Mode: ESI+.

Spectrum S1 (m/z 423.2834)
69.0704 1 C5H9+
70.0654 1 C4H8N+
84.0447 1 C4H6NO+
84.0810 12 C5H10N+
95.0857 1 C7H11+
123.0532 4 C4H8N2NaO+
124.0369 2 C4H7NNaO2+
126.0917 1 C7H12NO+
128.0708 2 C6H10NO2+
129.0659 2 C5H9N2O2+
129.1023 4 C6H13N2O+
130.0501 3 C5H8NO3+
130.0864 2 C6H12NO2+
133.1013 1 C10H13+
147.0764 2 C5H11N2O3+
147.1133 1 C6H15N2O2+
151.0480 14 C5H8N2NaO2+
151.9826 1
152.0319 12 C5H7NNaO3+
169.0584 12 C5H10N2NaO3+
233.0712 1
276.2301 7 C16H31NNaO+
295.2231 1 C13H31N2O5+
302.1793 1
378.2604 1
405.2722 2 C21H38N2NaO4+
406.2566 6 C21H37NNaO5+
423.2823 100 precursor
Assignment: Ion C21H40N2NaO5+, likely [M+Na]+ of C21H40N2O5; structure open. Likely class: Carboxylic acids and derivatives. Observed at 298 s.
Candidates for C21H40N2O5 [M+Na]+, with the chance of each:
CCCCCCCCC(O)CCCCCCC(=O)NC(CCC(N)=O)C(=O)O (in silico): 0.07
NC(=O)CCC(NC(=O)CCCCCCCCCCCCCCCO)C(=O)O (in silico): 0.06
3-hydroxyhexadecanoyl glutamine, CCCCCCCCCCCCCC(O)CC(=O)NC(CCC(N)=O)C(=O)O (in silico): 0.05
not listed: 0.82

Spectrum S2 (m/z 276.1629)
56.0500 19 C3H6N+
57.0704 24 C4H9+
61.0112 5 C2H5S+
67.0547 2 C5H7+
81.0702 2
102.0552 5 C4H8NO2+
104.0530 74 C4H10NS+
109.1012 4 C8H13+
119.0857 2
127.1118 9 C8H15O+
133.0318 35 C5H9O2S+
133.1011 3
136.0759 2
147.1173 3
150.0586 100 C5H12NO2S+
161.1328 2
172.1118 2
182.1542 6 C11H20NO+
228.1596 14 C12H22NO3+
230.1584 2 C12H24NOS+
230.1940 2
232.2062 4
258.1880 3
276.1635 5 precursor
Assignment: Neutral formula C13H25NO3S ([M+H]+); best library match Met-C8:0, SMILES CCCCCCCC(=O)NC(CCSC)C(=O)O. Observed at 298 s.

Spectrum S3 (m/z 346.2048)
55.0548 4
56.0500 31 C3H6N+
67.0547 4
69.0702 6 C5H9+
74.0240 45 C2H4NO2+
75.0266 24 C3H7S+
81.0701 10 C6H9+
83.0856 8 C6H11+
95.0856 15 C7H11+
97.1011 4
102.0550 10 C4H8NO2+
107.0855 6 C8H11+
109.1014 6 C8H13+
121.1014 6 C9H13+
130.0499 7 C5H8NO3+
147.0766 8
149.0269 19 C5H9O3S+
163.1485 4
165.1642 9 C12H21+
166.0534 94 C5H12NO3S+
189.1635 5 C14H21+
208.1699 3
236.2012 19 C15H26NO+
280.1587 4
282.2067 100 C16H28NO3+
321.1855 5
328.1933 3
346.2039 7 precursor
Assignment: Ion C17H32NO4S+, likely [M+H]+ of C17H31NO4S; structure open. Observed at 299 s.

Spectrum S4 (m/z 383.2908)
67.0548 2
69.0703 3
81.0702 4 C6H9+
83.0606 15 C4H7N2+
83.0858 4 C6H11+
84.0446 25 C4H6NO+
95.0857 5 C7H11+
97.1013 3 C7H13+
101.0711 9 C4H9N2O+
102.0550 3 C4H8NO2+
121.1013 2 C9H13+
129.0660 44 C5H9N2O2+
130.0500 100 C5H8NO3+
135.1171 2 C10H15+
147.0766 33 C5H11N2O3+
237.2215 6 C16H29O+
254.2489 4 C16H32NO+
Assignment: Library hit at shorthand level: FA 16:1 amide of glutamine | C21H38N2O4 | [M+H]+. Observed at 299 s.

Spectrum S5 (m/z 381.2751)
67.0546 7 C5H7+
69.0703 3
79.0544 2
81.0701 11 C6H9+
83.0606 16 C4H7N2+
83.0857 2
84.0446 30 C4H6NO+
93.0700 3
95.0857 11 C7H11+
101.0711 12 C4H9N2O+
102.0551 5 C4H8NO2+
107.0856 2
109.1013 5 C8H13+
119.0858 2
121.1014 5 C9H13+
123.1170 3
129.0660 49 C5H9N2O2+
130.0500 100 C5H8NO3+
133.1013 3
135.1170 5 C10H15+
147.0766 46 C5H11N2O3+
147.1164 3
161.1327 3
217.1955 7 C16H25+
235.2059 7 C16H27O+
252.2323 3
381.2767 4 precursor
Assignment: Composition C21H37N2O4+; not identified further. Observed at 300 s.

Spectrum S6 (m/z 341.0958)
70.0658 2 C4H8N+
84.0811 3 C5H10N+
95.0857 2 C7H11+
98.0604 3 C5H8NO+
143.0823 2 C6H11N2O2+
161.0920 3
173.0924 3
212.0713 2 C13H10NO2+
249.0785 11 C16H11NO2+•
250.0878 3
264.1022 19 C17H14NO2+
266.0633 7 C16H12NOS+
269.0512 5 C15H11NO2S+•
279.0892 6 C17H13NO3+•
280.0422 2 C16H10NO2S+
281.0524 2
282.0588 3 C16H12NO2S+
284.0614 2
286.0544 2 C15H12NO3S+
296.0741 5 C17H14NO2S+
297.0459 28 C16H11NO3S+•
307.1085 13 C18H15N2O3+
308.1149 4
309.0737 3
312.0695 24 C17H14NO3S+
324.0691 19 C18H14NO3S+
326.0725 9 C17H14N2O3S+•
341.0960 100 precursor
Assignment: Ion C18H17N2O3S+, likely [M+H]+ of C18H16N2O3S; structure open. Observed at 300 s.

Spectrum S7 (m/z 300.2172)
56.0501 2 C3H6N+
57.0704 4 C4H9+
71.0859 6 C5H11+
81.0702 3 C6H9+
82.0654 4
84.0810 6
85.1014 3 C6H13+
95.0855 4 C7H11+
100.0758 100 C5H10NO+
128.0707 22 C6H10NO2+
129.0547 4 C6H9O3+
146.0813 28 C6H12NO3+
252.0656 5
300.2172 13 precursor
Assignment: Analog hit: C10:0 N-Acyl 5-aminovaleric acid | CCCCCCCCCC(=O)NCCCCC(=O)O | [M+H]+ | delta +27.9949 | +CO. That gives C16H29NO4 ([M+H]+). The link is tentative. Observed at 301 s.

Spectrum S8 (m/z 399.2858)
67.0547 5 C5H7+
69.0703 7 C5H9+
81.0701 12 C6H9+
83.0606 21 C4H7N2+
83.0858 9 C6H11+
84.0446 40 C4H6NO+
84.0809 4 C5H10N+
95.0856 19 C7H11+
97.1013 8 C7H13+
101.0711 19 C4H9N2O+
102.0551 19 C4H8NO2+
109.1013 13 C8H13+
111.1169 5 C8H15+
121.1014 6 C9H13+
123.1169 6 C9H15+
129.0660 85 C5H9N2O2+
130.0500 100 C5H8NO3+
135.1170 8 C10H15+
137.1326 4 C10H17+
147.0766 68 C5H11N2O3+
207.2110 3
217.1956 8 C16H25+
235.2060 9 C16H27O+
253.2162 4
270.2431 8 C16H32NO2+
271.2271 33 C16H31O3+
354.2638 4
381.2748 7 C21H37N2O4+
Assignment: Ion C21H39N2O5+, likely [M+H]+ of C21H38N2O5; structure open. Observed at 301 s.
Candidates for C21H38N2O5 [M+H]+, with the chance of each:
CCCCCCCC(=O)CCCCCCCC(=O)NC(CCC(N)=O)C(=O)O (in silico): 0.04
CCCCCCCCC(=O)CCCCCCC(=O)NC(CCC(N)=O)C(=O)O (in silico): 0.03
CCCCCC(=O)CCCCCCCCCC(=O)NC(CCC(N)=O)C(=O)O (in silico): 0.03
not listed: 0.90

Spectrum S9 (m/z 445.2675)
83.0620 4
83.0869 2
84.0459 9
84.0823 3
86.0980 3
95.0870 2
101.0725 3
102.0565 4
123.0547 5 C6H7N2O+
124.0386 3
129.0659 14 C5H9N2O2+
130.0517 20
147.0766 13 C5H11N2O3+
151.0481 23 C5H8N2NaO2+
152.0319 18 C5H7NNaO3+
169.0586 17 C5H10N2NaO3+
280.2055 3
298.2154 3
382.2376 2
410.2300 8
427.2571 100 C23H36N2NaO4+
428.2405 2
445.2672 59 precursor
Assignment: Ion C23H38N2NaO5+, likely [M+Na]+ of C23H38N2O5; structure open. Observed at 301 s.

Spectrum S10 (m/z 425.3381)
67.0546 3 C5H7+
71.0860 7
81.0702 5 C6H9+
83.0606 2
84.0447 5
84.0811 100 C5H10N+
95.0857 4 C7H11+
99.0806 8 C6H11O+
101.0711 2
101.1077 4 C5H13N2+
121.1014 2 C9H13+
129.0661 11
129.1025 72 C6H13N2O+
130.0501 18
130.0865 44 C6H12NO2+
147.0767 10
147.1130 28 C6H15N2O2+
243.2106 2
261.2216 2
389.3170 3 C24H41N2O2+
407.3303 3
425.3385 98 precursor
Assignment: Level 3: related to FA 18:3 amide of lysine, with +H2O (+18.0106 Da). That gives C24H45N2O4+. Likely change: water added: a hydrated form, or a less dehydrated ion of the same compound. The formula is firmer than the structure. Observed at 302 s.

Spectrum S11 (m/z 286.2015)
55.0548 12 C4H7+
60.0449 26 C2H6NO+
67.0547 28 C5H7+
68.0580 10
69.0703 14 C5H9+
70.0738 5
79.0546 10 C6H7+
80.0579 4
81.0702 40 C6H9+
82.0735 17
83.0858 10 C6H11+
88.0395 16 C3H6NO2+
91.0546 4 C7H7+
93.0700 11 C7H9+
94.0734 8
95.0857 39 C7H11+
96.0891 23
97.1012 8 C7H13+
106.0501 100 C3H8NO3+
107.0857 10 C8H11+
108.0890 6
109.1013 14 C8H13+
110.1047 10
121.1014 18 C9H13+
122.1048 14
135.1174 4 C10H15+
163.1488 6 C12H19+
204.1833 6
Assignment: Composition C15H28NO4+; not identified further. Likely class: Carboxylic acids and derivatives. Observed at 303 s.

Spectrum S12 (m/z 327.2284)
55.0548 2
69.0703 2
83.0606 8 C4H7N2+
83.0857 5 C6H11+
84.0446 24 C4H6NO+
97.1013 7 C7H13+
101.0710 7 C4H9N2O+
129.0660 21 C5H9N2O2+
130.0500 100 C5H8NO3+
147.0766 17 C5H11N2O3+
163.1483 3
181.1589 6 C12H21O+
198.1854 7 C12H24NO+
327.2285 2 precursor
Assignment: Composition C17H31N2O4+; not identified further. Observed at 304 s.

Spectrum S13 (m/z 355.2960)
67.0548 3 C5H7+
69.0703 5 C5H9+
70.0656 9 C4H8N+
71.0859 4 C5H11+
81.0701 6 C6H9+
83.0859 3 C6H11+
84.0444 4 C4H6NO+
84.0810 100 C5H10N+
86.0967 6 C5H12N+
95.0857 5 C7H11+
102.0550 4
107.0851 3 C8H11+
109.1013 3 C8H13+
112.0758 24 C6H10NO+
121.1014 3 C9H13+
126.0916 25 C7H12NO+
129.0658 5 C5H9N2O2+
129.1024 61 C6H13N2O+
130.0503 12 C5H8NO3+
130.0865 35 C6H12NO2+
135.1171 3 C10H15+
147.0767 5
147.1133 21 C6H15N2O2+
175.1080 12 C7H15N2O3+
189.1233 7 C8H17N2O3+
201.1236 33 C9H17N2O3+
337.2854 4 C20H37N2O2+
355.2964 56 precursor
Assignment: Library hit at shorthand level: FA 14:1 amide of lysine | C20H38N2O3 | [M+H]+. Observed at 304 s.

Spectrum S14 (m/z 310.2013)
55.0185 4 C3H3O+
55.0549 7 C4H7+
60.0450 4
67.0547 4 C5H7+
69.0704 7 C5H9+
76.0398 4
79.0545 5 C6H7+
81.0702 9 C6H9+
83.0859 7 C6H11+
84.0447 39 C4H6NO+
93.0702 5 C7H9+
95.0857 8 C7H11+
97.0648 5 C6H9O+
97.1014 8 C7H13+
102.0552 13
106.0502 12
107.0857 6 C8H11+
109.1014 3 C8H13+
121.1014 10 C9H13+
130.0501 100 C5H8NO3+
140.0709 10
163.1482 8 C12H19+
181.1587 8 C12H21O+
187.1482 3
205.1594 4
292.1963 4
292.2285 5
310.2030 27 precursor
Assignment: Level 3: related to the [M+H-H2O]+ ion of 3-hydroxylauroyl proline, CCCCCCCCCC(O)CC(=O)N1CCCC1C(=O)O, with +O -H2 (+13.9793 Da). Ion formula C17H28NO4+. Suggests CH2 oxidized to a carbonyl. The scaffold is a hypothesis. Observed at 306 s.

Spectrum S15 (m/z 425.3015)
67.0547 5 C5H7+
79.0546 2
81.0702 9 C6H9+
83.0606 17 C4H7N2+
84.0446 31 C4H6NO+
84.0810 7 C5H10N+
93.0701 4 C7H9+
95.0857 10 C7H11+
101.0711 15 C4H9N2O+
102.0551 9 C4H8NO2+
107.0857 4 C8H11+
109.1014 5 C8H13+
121.1014 5 C9H13+
123.1171 3
129.0661 60 C5H9N2O2+
129.1025 4 C6H13N2O+
130.0501 100 C5H8NO3+
130.0864 2
135.1170 6 C10H15+
145.1016 2
147.0767 55 C5H11N2O3+
147.1156 3
149.1326 4
163.1486 2
173.1327 3
243.2113 4 C18H27+
261.2219 12 C18H29O+
407.2895 2
Assignment: Ion C23H41N2O5+, likely [M+H]+ of C23H40N2O5; structure open. Observed at 306 s.

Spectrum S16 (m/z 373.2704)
55.0184 2
56.0500 3
57.0704 3
67.0546 3
69.0703 3
71.0859 6 C5H11+
81.0702 5 C6H9+
84.0446 4 C4H6NO+
84.0810 100 C5H10N+
85.0889 5
85.1014 4 C6H13+
86.0966 16 C5H12N+
95.0857 5 C7H11+
101.0235 7 C4H5O3+
101.1075 2
102.0915 87 C5H12NO+
119.1181 25 C5H15N2O+
129.1023 3
140.1072 4
155.1432 5 C10H19O+
157.1339 4 C8H17N2O+
184.0972 7 C9H14NO3+
201.1237 88 C9H17N2O3+
219.1346 4
240.2325 4 C15H30NO+
273.2541 81 C15H33N2O2+
355.2597 47 C19H35N2O4+
373.2707 3 precursor
Assignment: Ion C19H37N2O5+, likely [M+H]+ of C19H36N2O5; structure open. Observed at 307 s.
Candidates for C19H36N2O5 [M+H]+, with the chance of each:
CCCCCCCCCC(=O)NCCCCCN(O)C(=O)CCC(=O)O (in silico): 0.17
not listed: 0.83

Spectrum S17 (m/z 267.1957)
67.0547 12 C5H7+
69.0703 10 C5H9+
71.0859 92 C5H11+
79.0545 10 C6H7+
81.0702 16 C6H9+
83.0494 7
91.0544 17 C7H7+
93.0701 23 C7H9+
95.0857 14 C7H11+
99.0806 100 C6H11O+
105.0700 11 C8H9+
107.0493 15
107.0857 27 C8H11+
109.1014 10 C8H13+
119.0857 13 C9H11+
121.1014 7 C9H13+
133.0650 8 C9H9O+
133.1014 40 C10H13+
135.0806 20 C9H11O+
135.1169 7 C10H15+
137.0601 7
151.1119 31 C10H15O+
153.1277 12 C10H17O+
189.1642 15
203.1799 15 C15H23+
231.1749 13 C16H23O+
249.1854 27 C16H25O2+
267.1961 18 precursor
Assignment: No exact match. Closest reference: FA 18:2;O ([M+H]+ 297.2424), shifted by -30.0470 (-C2H6). Formula C16H26O3, [M+H]+. Treat the relationship as a lead only. Observed at 308 s.

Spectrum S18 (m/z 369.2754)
84.0810 34 C5H10N+
126.0915 100 C7H12NO+
143.1181 7 C7H15N2O+
189.1236 30 C8H17N2O3+
351.2647 2
Assignment: Ion C20H37N2O4+, likely [M+H]+ of C20H36N2O4; structure open. Observed at 310 s.

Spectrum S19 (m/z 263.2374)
57.0704 11
67.0547 31
69.0703 11
70.0655 13
71.0859 9
79.0545 7 C6H7+
81.0702 59 C6H9+
83.0857 11 C6H11+
91.0544 9 C7H7+
93.0700 20 C7H9+
95.0857 68 C7H11+
105.0700 12 C8H9+
107.0856 17 C8H11+
109.1013 44 C8H13+
119.0857 17 C9H11+
121.1013 24 C9H13+
123.1170 22 C9H15+
133.1013 23 C10H13+
135.1170 18 C10H15+
137.1326 8 C10H17+
147.1171 21 C11H15+
149.1328 15 C11H17+
161.1328 20 C12H17+
163.1484 12 C12H19+
175.1486 12 C13H19+
189.1641 8 C14H21+
245.2268 59 C18H29+
263.2374 100 precursor
Assignment: [M+H-H2O]+ of FA 18:2, C18H32O2; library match, given at the level the spectrum supports. Observed at 311 s.

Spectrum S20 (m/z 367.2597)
84.0810 39 C5H10N+
95.0857 3
126.0915 100 C7H12NO+
143.1181 6 C7H15N2O+
179.1433 3
189.1236 21 C8H17N2O3+
196.1698 2
349.2491 3
367.2598 3 precursor
Assignment: Ion C20H35N2O4+, likely [M+H]+ of C20H34N2O4; structure open. Observed at 311 s.

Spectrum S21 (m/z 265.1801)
67.0547 42 C5H7+
69.0703 29 C5H9+
71.0860 11 C5H11+
79.0545 23 C6H7+
81.0338 33 C5H5O+
81.0702 36 C6H9+
91.0544 22 C7H7+
93.0700 21 C7H9+
95.0493 39 C6H7O+
95.0857 26 C7H11+
99.0807 10 C6H11O+
105.0701 13 C8H9+
107.0858 16 C8H11+
109.1013 23 C8H13+
117.0701 15 C9H9+
119.0858 12 C9H11+
121.1012 14 C9H13+
123.0444 14 C7H7O2+
125.0597 13 C7H9O2+
131.0857 23 C10H11+
133.1014 15 C10H13+
135.1172 11 C10H15+
145.1015 13 C11H13+
151.1120 33 C10H15O+
219.1745 31 C15H23O+
237.1395 18
247.1704 14 C16H23O2+
265.1807 100 precursor
Assignment: Composition C16H25O3+; not identified further. Observed at 313 s.

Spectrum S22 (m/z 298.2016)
56.0501 15 C3H6N+
57.0705 11
67.0547 16 C5H7+
69.0703 4 C5H9+
71.0495 2 C4H7O+
71.0859 3
74.0604 40 C3H8NO+
81.0702 14 C6H9+
83.0858 4 C6H11+
88.0396 10 C3H6NO2+
93.0700 3 C7H9+
95.0857 23 C7H11+
102.0552 58 C4H8NO2+
105.0701 3 C8H9+
109.1015 9 C8H13+
119.0859 5 C9H11+
120.0658 100 C4H10NO3+
133.1012 3 C10H13+
161.1329 10 C12H17+
179.1437 5 C12H19O+
183.1743 3
200.2017 2
224.2019 3
234.1864 4 C15H24NO+
252.1966 8 C15H26NO2+
280.1915 12 C16H26NO3+
280.2286 6
298.2022 14 precursor
Assignment: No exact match. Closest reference: FA 12:2 amide of aminoadipate ([M+H]+ 340.2118), shifted by -42.0106 (-C2H2O). Ion C16H28NO4+, neutral C16H27NO4. The formula is firmer than the structure. Observed at 315 s.

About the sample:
Source given for the study: Bacteria
Mass spectrometer: Q Exactive
Run details: strain: JB182
Project: Cheese culture extracts 20190516
Accession: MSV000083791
